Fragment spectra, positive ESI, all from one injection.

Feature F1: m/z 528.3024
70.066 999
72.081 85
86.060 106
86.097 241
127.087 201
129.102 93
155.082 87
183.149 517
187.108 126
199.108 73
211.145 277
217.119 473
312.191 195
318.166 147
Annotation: Ion C24H42N5O8+, likely [M+H]+ of C24H41N5O8; structure open. Estimated probability 1.00. RT 2.5 min.
Annotated peaks: 70.066 C4H8N+; 72.081 C4H10N+; 86.060 C4H8NO+; 86.097 C5H12N+; 127.087 C6H11N2O+; 129.102 C6H13N2O+; 155.082 C7H11N2O2+; 183.149 C10H19N2O+; 187.108 C8H15N2O3+; 199.108 C9H15N2O3+; 211.145 C11H19N2O2+; 217.119 C9H17N2O4+; 312.191 C15H26N3O4+; 318.166 C13H24N3O6+

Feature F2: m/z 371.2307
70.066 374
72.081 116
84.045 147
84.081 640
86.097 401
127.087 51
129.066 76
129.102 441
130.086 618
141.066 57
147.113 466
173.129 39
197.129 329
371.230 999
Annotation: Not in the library, but it fragments like PyroGlu-Pro-Lys (NCCCCC(NC(=O)C1CCCN1C(=O)C1CCC(=O)N1)C(=O)O) offset by +16.0313 = +CH4. So [M+H]+ of C17H30N4O5. The scaffold is a hypothesis. RT 1.8 min.
Annotated peaks: 70.066 C4H8N+; 84.045 C4H6NO+; 84.081 C5H10N+; 86.097 C5H12N+; 129.102 C6H13N2O+; 130.086 C6H12NO2+; 147.113 C6H15N2O2+; 197.129 C10H17N2O2+; 371.230 C17H31N4O5+ precursor

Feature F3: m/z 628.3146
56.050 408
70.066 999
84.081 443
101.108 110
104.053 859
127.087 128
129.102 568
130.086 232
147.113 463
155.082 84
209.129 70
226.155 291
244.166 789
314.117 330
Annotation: Ion formula C27H46N7O8S+; adduct and structure open. Estimated probability 0.91. RT 2.3 min.
Annotated peaks: 56.050 C3H6N+; 70.066 C4H8N+; 84.081 C5H10N+; 101.108 C5H13N2+; 104.053 C4H10NS+; 127.087 C6H11N2O+; 129.102 C6H13N2O+; 130.086 C6H12NO2+; 147.113 C6H15N2O2+; 155.082 C7H11N2O2+; 209.129 C11H17N2O2+; 226.155 C11H20N3O2+; 244.166 C11H22N3O3+

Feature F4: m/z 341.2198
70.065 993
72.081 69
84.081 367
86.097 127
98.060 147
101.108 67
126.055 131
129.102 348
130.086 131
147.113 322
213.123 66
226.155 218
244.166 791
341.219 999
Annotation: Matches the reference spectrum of prolylprolyllysine. Formula C16H28N4O4, ion [M+H]+, structure NCCCCC(NC(=O)C1CCCN1C(=O)C1CCCN1)C(=O)O. RT 2.0 min.
Annotated peaks: 70.065 C4H8N+ pyrrolinium (proline/pyrrolidine immonium); 84.081 C5H10N+; 98.060 C5H8NO+ (*C(=O)C1CCCN1); 101.108 C5H13N2+; 126.055 C6H8NO2+; 129.102 C6H13N2O+; 130.086 C6H12NO2+ (*C(CCCCN)C(=O)O); 147.113 C6H15N2O2+ (*NC(CCCCN)C(=O)O); 213.123 C10H17N2O3+; 226.155 C11H20N3O2+; 244.166 C11H22N3O3+ (*N1CCCC1C(=O)NC(CCCCN)C(=O)O); 341.219 C16H29N4O4+ precursor

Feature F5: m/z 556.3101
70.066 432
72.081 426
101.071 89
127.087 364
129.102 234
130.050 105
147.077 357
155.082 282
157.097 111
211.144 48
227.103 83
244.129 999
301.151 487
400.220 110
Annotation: Ion C24H42N7O8+, likely [M+H]+ of C24H41N7O8; structure open. Estimated probability 0.95. RT 2.2 min.
Annotated peaks: 70.066 C4H8N+; 72.081 C4H10N+; 101.071 C4H9N2O+; 127.087 C6H11N2O+; 129.102 C6H13N2O+; 130.050 C5H8NO3+; 147.077 C5H11N2O3+; 155.082 C7H11N2O2+; 157.097 C7H13N2O2+; 211.144 C11H19N2O2+; 227.103 C10H15N2O4+; 244.129 C10H18N3O4+; 301.151 C12H21N4O5+; 400.220 C17H30N5O6+

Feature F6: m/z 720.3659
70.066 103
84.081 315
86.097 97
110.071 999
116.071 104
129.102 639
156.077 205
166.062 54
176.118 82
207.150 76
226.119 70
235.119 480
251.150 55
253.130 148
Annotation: Ion C32H50N9O10+, likely [M+H]+ of C32H49N9O10; structure open. Class: Polypeptides. Estimated probability 0.96. RT 1.9 min.
Annotated peaks: 70.066 C4H8N+; 84.081 C5H10N+; 86.097 C5H12N+; 110.071 C5H8N3+; 116.071 C5H10NO2+; 129.102 C6H13N2O+; 156.077 C6H10N3O2+; 166.062 C7H8N3O2+; 176.118 C10H14N3+; 207.150 C12H19N2O+; 226.119 C10H16N3O3+; 235.119 C11H15N4O2+; 253.130 C11H17N4O3+

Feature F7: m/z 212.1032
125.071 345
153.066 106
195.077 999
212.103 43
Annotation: Ion C9H14N3O3+, likely [M+H]+ of C9H13N3O3; structure open. Class: Carboxylic acids and derivatives. Estimated probability 0.94. RT 1.5 min.
Annotated peaks: 125.071 C6H9N2O+; 153.066 C7H9N2O2+; 195.077 C9H11N2O3+; 212.103 C9H14N3O3+ precursor
Chance of each structure for C9H13N3O3 [M+H]+: NC(=O)CC1NC(=O)C2CCCN2C1=O (in silico) 21%; none of these 79%

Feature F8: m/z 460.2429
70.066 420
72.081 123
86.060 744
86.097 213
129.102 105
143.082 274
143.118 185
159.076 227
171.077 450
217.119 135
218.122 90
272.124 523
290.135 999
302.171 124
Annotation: Ion C19H34N5O8+, likely [M+H]+ of C19H33N5O8; structure open. Class: Carboxylic acids and derivatives. Estimated probability 0.95. RT 2.5 min.
Annotated peaks: 70.066 C4H8N+; 72.081 C4H10N+; 86.060 C4H8NO+; 86.097 C5H12N+; 129.102 C6H13N2O+; 143.082 C6H11N2O2+; 143.118 C7H15N2O+; 159.076 C6H11N2O3+; 171.077 C7H11N2O3+; 217.119 C9H17N2O4+; 272.124 C11H18N3O5+; 290.135 C11H20N3O6+; 302.171 C13H24N3O5+

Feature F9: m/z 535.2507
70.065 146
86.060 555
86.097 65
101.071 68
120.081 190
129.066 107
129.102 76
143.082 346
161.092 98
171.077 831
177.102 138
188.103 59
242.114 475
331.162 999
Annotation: Ion C24H35N6O8+, likely [M+H]+ of C24H34N6O8; structure open. Estimated probability 0.99. RT 3.5 min.
Annotated peaks: 70.065 C4H8N+; 86.060 C4H8NO+; 86.097 C5H12N+; 101.071 C4H9N2O+; 120.081 C8H10N+; 129.066 C5H9N2O2+; 129.102 C6H13N2O+; 143.082 C6H11N2O2+; 161.092 C6H13N2O3+; 171.077 C7H11N2O3+; 177.102 C10H13N2O+; 188.103 C7H14N3O3+; 242.114 C10H16N3O4+; 331.162 C13H23N4O6+
Chance of each structure for C24H34N6O8 [M+H]+: CC(NC(=O)C(C)NC(=O)CNC(=O)C1CC(O)CN1C(=O)C(Cc1ccccc1)NC(=O)CN)C(=O)O (in silico) 19%; none of these 81%

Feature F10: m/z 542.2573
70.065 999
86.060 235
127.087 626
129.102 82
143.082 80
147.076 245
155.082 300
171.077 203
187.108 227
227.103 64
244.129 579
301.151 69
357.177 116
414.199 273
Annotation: Ion C22H36N7O9+, likely [M+H]+ of C22H35N7O9; structure open. Class: Polypeptides. Estimated probability 0.96. RT 1.2 min.
Annotated peaks: 70.065 C4H8N+; 86.060 C4H8NO+; 127.087 C6H11N2O+; 129.102 C6H13N2O+; 143.082 C6H11N2O2+; 147.076 C5H11N2O3+; 155.082 C7H11N2O2+; 171.077 C7H11N2O3+; 187.108 C8H15N2O3+; 227.103 C10H15N2O4+; 244.129 C10H18N3O4+; 301.151 C12H21N4O5+; 357.177 C15H25N4O6+; 414.199 C17H28N5O7+

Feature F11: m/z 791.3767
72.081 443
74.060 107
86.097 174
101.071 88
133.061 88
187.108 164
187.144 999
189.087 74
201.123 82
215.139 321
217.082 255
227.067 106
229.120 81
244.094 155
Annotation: Ion C32H55N8O15+, likely [M+H]+ of C32H54N8O15; structure open. Estimated probability 0.92. RT 3.7 min.
Annotated peaks: 72.081 C4H10N+; 74.060 C3H8NO+; 86.097 C5H12N+; 101.071 C4H9N2O+; 133.061 C4H9N2O3+; 187.108 C8H15N2O3+; 187.144 C9H19N2O2+; 189.087 C7H13N2O4+; 201.123 C9H17N2O3+; 215.139 C10H19N2O3+; 217.082 C8H13N2O5+; 227.067 C9H11N2O5+; 229.120 C11H13N6+

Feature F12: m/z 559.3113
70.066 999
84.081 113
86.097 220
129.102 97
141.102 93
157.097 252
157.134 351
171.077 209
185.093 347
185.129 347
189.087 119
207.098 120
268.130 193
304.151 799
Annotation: Ion C24H43N6O9+, likely [M+H]+ of C24H42N6O9; structure open. Estimated probability 0.97. RT 2.2 min.
Annotated peaks: 70.066 C4H8N+; 84.081 C5H10N+; 86.097 C5H12N+; 129.102 C6H13N2O+; 141.102 C7H13N2O+; 157.097 C7H13N2O2+; 157.134 C8H17N2O+; 171.077 C7H11N2O3+; 185.093 C8H13N2O3+; 185.129 C9H17N2O2+; 189.087 C7H13N2O4+; 207.098 C7H15N2O5+; 268.130 C12H18N3O4+; 304.151 C12H22N3O6+

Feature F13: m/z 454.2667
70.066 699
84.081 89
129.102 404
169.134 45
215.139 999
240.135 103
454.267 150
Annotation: Ion C21H36N5O6+, likely [M+H]+ of C21H35N5O6; structure open. Estimated probability 0.98. RT 1.6 min.
Annotated peaks: 70.066 C4H8N+; 84.081 C5H10N+; 129.102 C6H13N2O+; 169.134 C9H17N2O+; 215.139 C10H19N2O3+; 240.135 C11H18N3O3+; 454.267 C21H36N5O6+ precursor
Chance of each structure for C21H35N5O6 [M+H]+: CC(C)C(NC(=O)C1CCCN1C(=O)C(CCCCN)NC(=O)C1CCC(=O)N1)C(=O)O (in silico) 21%; none of these 79%

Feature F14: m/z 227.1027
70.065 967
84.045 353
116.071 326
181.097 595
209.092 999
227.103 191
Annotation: Neutral formula C10H14N2O4 ([M+H]+); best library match PyroGlu-Pro, SMILES C1(=O)CCC(C(=O)N2CCCC2C(=O)O)N1. RT 2.1 min.
Annotated peaks: 70.065 C4H8N+ pyrrolinium (proline/pyrrolidine immonium); 84.045 C4H6NO+ (*C1CCC(=O)N1); 116.071 C5H10NO2+; 181.097 C9H13N2O2+; 209.092 C10H13N2O3+; 227.103 C10H15N2O4+ precursor

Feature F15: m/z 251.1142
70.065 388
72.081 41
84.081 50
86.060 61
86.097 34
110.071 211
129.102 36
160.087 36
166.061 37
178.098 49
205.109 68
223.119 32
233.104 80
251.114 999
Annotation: Ion formula C11H15N4O3+; adduct and structure open. Estimated probability 1.00. RT 1.1 min.
Annotated peaks: 70.065 C4H8N+; 72.081 C4H10N+; 84.081 C5H10N+; 86.060 C4H8NO+; 86.097 C5H12N+; 110.071 C5H8N3+; 160.087 C9H10N3+; 166.061 C7H8N3O2+; 178.098 C9H12N3O+; 205.109 C10H13N4O+; 223.119 C10H15N4O2+; 233.104 C11H13N4O2+; 251.114 C11H15N4O3+ precursor

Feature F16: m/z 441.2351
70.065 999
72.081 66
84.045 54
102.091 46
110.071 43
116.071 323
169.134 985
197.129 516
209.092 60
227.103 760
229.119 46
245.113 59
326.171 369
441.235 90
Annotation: Ion C20H33N4O7+, likely [M+H]+ of C20H32N4O7; structure open. Estimated probability 0.98. RT 1.9 min.
Annotated peaks: 70.065 C4H8N+; 72.081 C4H10N+; 84.045 C4H6NO+; 102.091 C5H12NO+; 110.071 C5H8N3+; 116.071 C5H10NO2+; 169.134 C9H17N2O+; 197.129 C10H17N2O2+; 209.092 C10H13N2O3+; 227.103 C10H15N2O4+; 229.119 C10H17N2O4+; 245.113 C10H17N2O5+; 326.171 C15H24N3O5+; 441.235 C20H33N4O7+ precursor
Chance of each structure for C20H32N4O7 [M+H]+: CC(C)C(NC(=O)C1CCCN1)C(=O)NC(CCC(=O)O)C(=O)N1CCCC1C(=O)O (in silico) 22%; none of these 78%

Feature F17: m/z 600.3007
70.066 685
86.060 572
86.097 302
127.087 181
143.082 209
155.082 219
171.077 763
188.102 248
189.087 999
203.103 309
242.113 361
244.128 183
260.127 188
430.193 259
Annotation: Ion C25H42N7O10+, likely [M+H]+ of C25H41N7O10; structure open. Estimated probability 0.98. RT 2.4 min.
Annotated peaks: 70.066 C4H8N+; 86.060 C4H8NO+; 86.097 C5H12N+; 127.087 C6H11N2O+; 143.082 C6H11N2O2+; 155.082 C7H11N2O2+; 171.077 C7H11N2O3+; 189.087 C7H13N2O4+; 203.103 C8H15N2O4+; 242.113 C10H16N3O4+; 244.128 C8H16N6O3+•; 430.193 C17H28N5O8+

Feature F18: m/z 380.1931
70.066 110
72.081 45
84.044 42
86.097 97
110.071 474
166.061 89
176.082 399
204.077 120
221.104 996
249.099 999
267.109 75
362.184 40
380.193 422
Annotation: Ion C17H26N5O5+, likely [M+H]+ of C17H25N5O5; structure open. Estimated probability 0.72. RT 3.0 min.
Annotated peaks: 70.066 C4H8N+; 72.081 C4H10N+; 84.044 C4H6NO+; 86.097 C5H12N+; 110.071 C5H8N3+; 166.061 C7H8N3O2+; 176.082 C9H10N3O+; 204.077 C10H10N3O2+; 221.104 C10H13N4O2+; 249.099 C11H13N4O3+; 267.109 C11H15N4O4+; 380.193 C17H26N5O5+ precursor

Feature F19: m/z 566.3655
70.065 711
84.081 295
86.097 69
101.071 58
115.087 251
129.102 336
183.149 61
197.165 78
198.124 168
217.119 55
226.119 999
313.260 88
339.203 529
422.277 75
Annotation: Ion C27H48N7O6+, likely [M+H]+ of C27H47N7O6; structure open. Estimated probability 0.98. RT 3.4 min.
Annotated peaks: 70.065 C4H8N+; 84.081 C5H10N+; 86.097 C5H12N+; 101.071 C4H9N2O+; 115.087 C5H11N2O+; 129.102 C6H13N2O+; 183.149 C10H19N2O+; 197.165 C11H21N2O+; 198.124 C9H16N3O2+; 226.119 C10H16N3O3+; 313.260 C16H33N4O2+; 339.203 C16H27N4O4+; 422.277 C21H36N5O4+

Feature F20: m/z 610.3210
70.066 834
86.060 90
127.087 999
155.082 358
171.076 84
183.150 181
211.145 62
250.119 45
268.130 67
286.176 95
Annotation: Ion C27H44N7O9+, likely [M+H]+ of C27H43N7O9; structure open. Estimated probability 0.93. RT 3.1 min.
Annotated peaks: 70.066 C4H8N+; 86.060 C4H8NO+; 127.087 C6H11N2O+; 155.082 C7H11N2O2+; 171.076 C7H11N2O3+; 183.150 C10H19N2O+; 211.145 C11H19N2O2+; 250.119 C12H16N3O3+; 268.130 C12H18N3O4+; 286.176 C13H24N3O4+
Chance of each structure for C27H43N7O9 [M+H]+: CC(C)CC(NC(=O)C1CCCN1C(=O)CNC(=O)C1CC(O)CN1C(=O)C1CCCN1C(=O)CN)C(=O)NCC(=O)O (in silico) 18%; none of these 82%

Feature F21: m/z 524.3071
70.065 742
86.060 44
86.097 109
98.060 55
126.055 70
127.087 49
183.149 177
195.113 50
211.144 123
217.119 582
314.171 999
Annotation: Ion C25H42N5O7+, likely [M+H]+ of C25H41N5O7; structure open. Class: Polypeptides. Estimated probability 0.97. RT 3.7 min.
Annotated peaks: 70.065 C4H8N+; 86.060 C4H8NO+; 86.097 C5H12N+; 98.060 C5H8NO+; 126.055 C6H8NO2+; 127.087 C6H11N2O+; 183.149 C10H19N2O+; 195.113 C10H15N2O2+; 211.144 C11H19N2O2+; 217.119 C9H17N2O4+; 314.171 C14H24N3O5+
Chance of each structure for C25H41N5O7 [M+H]+: CCC(C)C(NC(=O)C1CCCN1)C(=O)N1CCCC1C(=O)N1CCCC1C(=O)NC(C(=O)O)C(C)O (in silico) 13%; none of these 87%

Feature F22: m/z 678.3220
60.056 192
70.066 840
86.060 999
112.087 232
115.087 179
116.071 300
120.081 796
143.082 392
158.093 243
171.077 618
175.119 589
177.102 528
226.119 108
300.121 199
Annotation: Ion C29H44N9O10+, likely [M+H]+ of C29H43N9O10; structure open. Class: Carboxylic acids and derivatives. Estimated probability 0.95. RT 1.8 min.
Annotated peaks: 70.066 C4H8N+; 86.060 C4H8NO+; 112.087 C5H10N3+; 115.087 C5H11N2O+; 116.071 C5H10NO2+; 120.081 C8H10N+; 143.082 C6H11N2O2+; 158.093 C6H12N3O2+; 171.077 C7H11N2O3+; 175.119 C6H15N4O2+; 177.102 C10H13N2O+; 226.119 C10H16N3O3+; 300.121 C13H14N7O2+
Chance of each structure for C29H43N9O10 [M+H]+: NCC(=O)NC(Cc1ccccc1)C(=O)N1CC(O)CC1C(=O)NCC(=O)NC(CCC(=O)O)C(=O)NC(CCCN=C(N)N)C(=O)O 22%; none of these 78%

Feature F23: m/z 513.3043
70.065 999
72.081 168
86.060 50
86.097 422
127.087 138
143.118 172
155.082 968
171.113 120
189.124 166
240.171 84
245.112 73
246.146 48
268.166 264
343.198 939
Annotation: Ion C23H41N6O7+, likely [M+H]+ of C23H40N6O7; structure open. Class: Polypeptides. Estimated probability 0.94. RT 3.6 min.
Annotated peaks: 70.065 C4H8N+; 72.081 C4H10N+; 86.060 C4H8NO+; 86.097 C5H12N+; 127.087 C6H11N2O+; 143.118 C7H15N2O+; 155.082 C7H11N2O2+; 171.113 C8H15N2O2+; 189.124 C8H17N2O3+; 240.171 C12H22N3O2+; 246.146 C10H20N3O4+; 268.166 C13H22N3O3+; 343.198 C15H27N4O5+

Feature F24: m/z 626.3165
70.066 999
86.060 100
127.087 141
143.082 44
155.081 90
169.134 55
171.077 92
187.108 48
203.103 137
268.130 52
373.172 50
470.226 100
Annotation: Ion C27H44N7O10+, likely [M+H]+ of C27H43N7O10; structure open. Estimated probability 0.96. RT 1.9 min.
Annotated peaks: 70.066 C4H8N+; 86.060 C4H8NO+; 127.087 C6H11N2O+; 143.082 C6H11N2O2+; 155.081 C7H11N2O2+; 169.134 C9H17N2O+; 171.077 C7H11N2O3+; 187.108 C8H15N2O3+; 203.103 C8H15N2O4+; 268.130 C12H18N3O4+; 373.172 C15H25N4O7+; 470.226 C20H32N5O8+

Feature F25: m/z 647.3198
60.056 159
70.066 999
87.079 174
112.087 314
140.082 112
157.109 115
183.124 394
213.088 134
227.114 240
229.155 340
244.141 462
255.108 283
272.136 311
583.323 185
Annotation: Ion formula C26H47N8O9S+; adduct and structure open. Estimated probability 0.90. RT 1.6 min.
Annotated peaks: 70.066 C4H8N+; 112.087 C5H10N3+; 140.082 C6H10N3O+; 157.109 C6H13N4O+; 183.124 C8H15N4O+; 227.114 C9H15N4O3+; 229.155 C11H21N2O3+; 244.141 C9H18N5O3+; 272.136 C10H18N5O4+

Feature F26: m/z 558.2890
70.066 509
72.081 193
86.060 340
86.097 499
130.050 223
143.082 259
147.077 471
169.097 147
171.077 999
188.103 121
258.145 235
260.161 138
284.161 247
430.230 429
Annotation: Ion C23H40N7O9+, likely [M+H]+ of C23H39N7O9; structure open. Estimated probability 0.95. RT 1.7 min.
Annotated peaks: 70.066 C4H8N+; 72.081 C4H10N+; 86.060 C4H8NO+; 86.097 C5H12N+; 130.050 C5H8NO3+; 143.082 C6H11N2O2+; 147.077 C5H11N2O3+; 169.097 C8H13N2O2+; 171.077 C7H11N2O3+; 188.103 C7H14N3O3+; 260.161 C11H22N3O4+; 284.161 C13H22N3O4+; 430.230 C18H32N5O7+

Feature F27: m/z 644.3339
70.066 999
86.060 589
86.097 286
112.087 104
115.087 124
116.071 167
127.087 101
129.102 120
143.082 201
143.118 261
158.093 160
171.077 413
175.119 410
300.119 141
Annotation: Ion C26H46N9O10+, likely [M+H]+ of C26H45N9O10; structure open. Class: Carboxylic acids and derivatives. Estimated probability 0.98. RT 1.5 min.
Annotated peaks: 70.066 C4H8N+; 86.060 C4H8NO+; 86.097 C5H12N+; 112.087 C5H10N3+; 115.087 C5H11N2O+; 116.071 C5H10NO2+; 127.087 C6H11N2O+; 129.102 C6H13N2O+; 143.082 C6H11N2O2+; 143.118 C7H15N2O+; 158.093 C6H12N3O2+; 171.077 C7H11N2O3+; 175.119 C6H15N4O2+; 300.119 C12H18N3O6+

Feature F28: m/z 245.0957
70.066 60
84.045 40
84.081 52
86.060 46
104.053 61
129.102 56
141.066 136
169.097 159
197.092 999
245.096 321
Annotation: Ion C10H17N2O3S+, likely [M+H]+ of C10H16N2O3S; structure open. Class: Carboxylic acids and derivatives. Estimated probability 0.97. RT 2.8 min.
Annotated peaks: 70.066 C4H8N+; 84.045 C4H6NO+; 84.081 C5H10N+; 86.060 C4H8NO+; 104.053 C4H10NS+; 129.102 C6H13N2O+; 141.066 C6H9N2O2+; 169.097 C8H13N2O2+; 197.092 C9H13N2O3+; 245.096 C10H17N2O3S+ precursor
Chance of each structure for C10H16N2O3S [M+H]+: CSCCC1NC(=O)C2CC(O)CN2C1=O 43%; CSCCC1N=C(O)C2CCC(O)N2C1=O (in silico) 6%; CSCCC1NC(=O)C2C(O)CCN2C1=O (in silico) 3%; none of these 48%

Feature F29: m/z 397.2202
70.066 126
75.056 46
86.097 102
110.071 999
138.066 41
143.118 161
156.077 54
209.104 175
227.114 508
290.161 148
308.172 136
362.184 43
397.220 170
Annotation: Ion C17H29N6O5+, likely [M+H]+ of C17H28N6O5; structure open. Estimated probability 1.00. RT 1.5 min.
Annotated peaks: 70.066 C4H8N+; 75.056 C2H7N2O+; 86.097 C5H12N+; 110.071 C5H8N3+; 138.066 C6H8N3O+; 143.118 C7H15N2O+; 156.077 C6H10N3O2+; 209.104 C9H13N4O2+; 227.114 C9H15N4O3+; 290.161 C14H20N5O2+; 308.172 C14H22N5O3+; 362.184 C17H24N5O4+; 397.220 C17H29N6O5+ precursor
Chance of each structure for C17H28N6O5 [M+H]+: CC(C)CC(NC(=O)CN)C(=O)NC(Cc1cnc[nH]1)C(=O)NC(C)C(=O)O (in silico) 12%; CCC(C)C(NC(=O)CN)C(=O)NC(Cc1cnc[nH]1)C(=O)NC(C)C(=O)O (in silico) 10%; none of these 78%

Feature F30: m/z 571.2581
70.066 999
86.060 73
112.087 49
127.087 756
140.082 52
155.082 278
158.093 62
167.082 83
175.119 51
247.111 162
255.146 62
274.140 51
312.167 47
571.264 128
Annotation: Ion C24H39N6O8S+, likely [M+H]+ of C24H38N6O8S; structure open. Estimated probability 0.95. RT 2.5 min.
Annotated peaks: 70.066 C4H8N+; 86.060 C4H8NO+; 112.087 C5H10N3+; 127.087 C6H11N2O+; 140.082 C6H10N3O+; 155.082 C7H11N2O2+; 158.093 C6H12N3O2+; 167.082 C8H11N2O2+; 175.119 C6H15N4O2+; 255.146 C11H19N4O3+; 274.140 C11H20N3O5+
Chance of each structure for C24H38N6O8S [M+H]+: CSCCC(NC(=O)C1CCCN1C(=O)CNC(=O)C1CC(O)CN1C(=O)C1CCCN1C(=O)CN)C(=O)O (in silico) 17%; none of these 83%

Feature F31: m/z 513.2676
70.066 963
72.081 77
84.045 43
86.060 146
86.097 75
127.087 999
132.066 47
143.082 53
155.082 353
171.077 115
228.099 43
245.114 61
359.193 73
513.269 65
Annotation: Ion C22H37N6O8+, likely [M+H]+ of C22H36N6O8; structure open. Class: Polypeptides. Estimated probability 0.99. RT 2.9 min.
Annotated peaks: 70.066 C4H8N+; 72.081 C4H10N+; 84.045 C4H6NO+; 86.060 C4H8NO+; 86.097 C5H12N+; 127.087 C6H11N2O+; 132.066 C5H10NO3+; 143.082 C6H11N2O2+; 155.082 C7H11N2O2+; 171.077 C7H11N2O3+; 228.099 C9H14N3O4+; 359.193 C15H27N4O6+; 513.269 C22H37N6O8+ precursor

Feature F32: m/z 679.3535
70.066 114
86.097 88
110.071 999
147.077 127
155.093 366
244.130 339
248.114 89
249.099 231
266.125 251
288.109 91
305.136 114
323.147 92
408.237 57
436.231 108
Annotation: Ion C29H47N10O9+, likely [M+H]+ of C29H46N10O9; structure open. Estimated probability 1.00. RT 1.6 min.
Annotated peaks: 70.066 C4H8N+; 86.097 C5H12N+; 110.071 C5H8N3+; 147.077 C5H11N2O3+; 155.093 C6H11N4O+; 244.130 C10H18N3O4+; 248.114 C11H14N5O2+; 249.099 C11H13N4O3+; 266.125 C11H16N5O3+; 288.109 C13H14N5O3+; 305.136 C13H17N6O3+; 408.237 C18H30N7O4+
Chance of each structure for C29H46N10O9 [M+H]+: CC(C)CC(NC(=O)CNC(=O)C(CCC(N)=O)NC(=O)C(N)Cc1cnc[nH]1)C(=O)N1CCCC1C(=O)NC(CCC(N)=O)C(=O)O 42%; CCC(C)C(NC(=O)CNC(=O)C(CCC(N)=O)NC(=O)C(N)Cc1cnc[nH]1)C(=O)N1CCCC1C(=O)NC(CCC(N)=O)C(=O)O (in silico) 5%; none of these 53%

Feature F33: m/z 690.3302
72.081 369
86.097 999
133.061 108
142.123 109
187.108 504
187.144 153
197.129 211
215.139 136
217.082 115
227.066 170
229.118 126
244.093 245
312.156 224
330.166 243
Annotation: Ion C28H48N7O13+, likely [M+H]+ of C28H47N7O13; structure open. Estimated probability 0.99. RT 2.0 min.
Annotated peaks: 72.081 C4H10N+; 86.097 C5H12N+; 133.061 C4H9N2O3+; 142.123 C8H16NO+; 187.108 C8H15N2O3+; 187.144 C9H19N2O2+; 197.129 C10H17N2O2+; 215.139 C10H19N2O3+; 217.082 C8H13N2O5+; 227.066 C9H11N2O5+; 229.118 C10H17N2O4+; 244.093 C9H14N3O5+; 312.156 C14H22N3O5+; 330.166 C14H24N3O6+

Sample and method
Instrument: Q Exactive
Preparation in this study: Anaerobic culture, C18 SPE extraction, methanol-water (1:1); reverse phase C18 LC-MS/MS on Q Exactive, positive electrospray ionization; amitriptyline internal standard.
Run type: medium control
Time: 72 h
Extract: C18 SPE, methanol-water (1:1)
Medium: PSB
Treatment: no food extract (control)
Method: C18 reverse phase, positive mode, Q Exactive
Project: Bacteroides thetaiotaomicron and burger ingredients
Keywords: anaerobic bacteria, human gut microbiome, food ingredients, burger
